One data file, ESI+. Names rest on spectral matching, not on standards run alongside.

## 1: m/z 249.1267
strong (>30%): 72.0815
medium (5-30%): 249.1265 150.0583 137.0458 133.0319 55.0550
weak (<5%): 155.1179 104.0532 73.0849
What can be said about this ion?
[M+H]+ of C10H20N2O3S; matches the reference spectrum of CSCCC(NC(=O)C(N)C(C)C)C(=O)O. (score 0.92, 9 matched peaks). It comes off at 0.6 min.
Assigned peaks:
  249.1265 precursor
  155.1179 C8H15N2O+
  150.0583 C5H12NO2S+ (piece *NC(CCSC)C(=O)O)
  133.0319 C5H9O2S+ (piece *C(CCSC)C(=O)O)
  104.0532 C4H10NS+
  72.0815 C4H10N+ valine immonium
  55.0550 C4H7+

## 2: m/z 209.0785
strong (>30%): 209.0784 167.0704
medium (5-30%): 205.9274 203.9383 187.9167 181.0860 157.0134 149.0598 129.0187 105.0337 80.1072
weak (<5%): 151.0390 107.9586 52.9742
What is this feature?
Ion C9H14NaO4+, likely [M+Na]+ of C9H14O4; structure open. Another ion of the same compound would help confirm this. (p = 0.92). It comes off at 0.9 min.
Assigned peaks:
  209.0784 precursor
  167.0704 C9H11O3+
  149.0598 C9H9O2+
  129.0187 C5H5O4+
  105.0337 C7H5O+

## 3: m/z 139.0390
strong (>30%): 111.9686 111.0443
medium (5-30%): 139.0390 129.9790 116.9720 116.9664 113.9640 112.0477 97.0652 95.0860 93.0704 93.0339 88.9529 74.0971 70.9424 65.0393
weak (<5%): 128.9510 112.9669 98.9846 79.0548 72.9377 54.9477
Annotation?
Ion C7H7O3+, likely [M+H]+ of C7H6O3; structure open. (p = 0.93). It comes off at 1.3 min.
Chance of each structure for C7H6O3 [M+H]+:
  3,4-Dihydroxybenzaldehyde, O=Cc1ccc(O)c(O)c1 (0.16)
  2,3-Dihydroxybenzaldehyde, O=Cc1cccc(O)c1O (0.05)
  2,5-Dihydroxybenzaldehyde, O=Cc1cc(O)ccc1O (0.05)
  3,5-Dihydroxybenzaldehyde, O=Cc1cc(O)cc(O)c1 (0.04)
  not listed (0.70)
Assigned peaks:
  139.0390 precursor
  111.0443 C6H7O2+
  93.0339 C6H5O+
  65.0393 C5H5+

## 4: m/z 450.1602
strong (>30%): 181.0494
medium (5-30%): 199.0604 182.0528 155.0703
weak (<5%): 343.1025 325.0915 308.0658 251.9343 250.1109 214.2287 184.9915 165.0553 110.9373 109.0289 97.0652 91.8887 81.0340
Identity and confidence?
Composition C18H28NO12+; not identified further. (p = 0.94). It comes off at 2.7 min.
Assigned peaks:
  343.1025 C15H19O9+
  325.0915 C15H17O8+
  199.0604 C9H11O5+
  181.0494 C9H9O4+
  155.0703 C8H11O3+

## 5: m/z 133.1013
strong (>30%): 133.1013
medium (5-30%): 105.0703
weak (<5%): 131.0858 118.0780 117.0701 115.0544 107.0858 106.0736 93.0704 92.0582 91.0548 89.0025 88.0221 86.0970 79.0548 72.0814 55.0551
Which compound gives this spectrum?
Composition C10H13+; not identified further. (p = 1.00). It comes off at 2.9 min.
Assigned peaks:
  133.1013 precursor
  118.0780 C9H10+•
  117.0701 C9H9+
  107.0858 C8H11+
  105.0703 C8H9+
  93.0704 C7H9+
  91.0548 C7H7+
  79.0548 C6H7+
  55.0551 C4H7+

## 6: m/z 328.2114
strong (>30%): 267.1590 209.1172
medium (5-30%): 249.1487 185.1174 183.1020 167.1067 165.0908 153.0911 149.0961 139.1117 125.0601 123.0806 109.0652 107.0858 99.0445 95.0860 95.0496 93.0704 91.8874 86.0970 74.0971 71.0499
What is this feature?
Composition C17H30NO5+; not identified further. (p = 0.99). It comes off at 3.0 min.
Assigned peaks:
  267.1590 C15H23O4+
  249.1487 C15H21O3+
  209.1172 C12H17O3+
  185.1174 C10H17O3+
  183.1020 C10H15O3+
  167.1067 C10H15O2+
  165.0908 C10H13O2+
  153.0911 C9H13O2+
  149.0961 C10H13O+
  139.1117 C9H15O+
  125.0601 C7H9O2+
  123.0806 C8H11O+
  109.0652 C7H9O+
  107.0858 C8H11+
  99.0445 C5H7O2+
  95.0860 C7H11+
  95.0496 C6H7O+
  93.0704 C7H9+
  71.0499 C4H7O+

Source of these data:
Organism: Homo sapiens
Acquired on: Q Exactive
Study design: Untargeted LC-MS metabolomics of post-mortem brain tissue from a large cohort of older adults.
Run details: material: brain tissue
Project: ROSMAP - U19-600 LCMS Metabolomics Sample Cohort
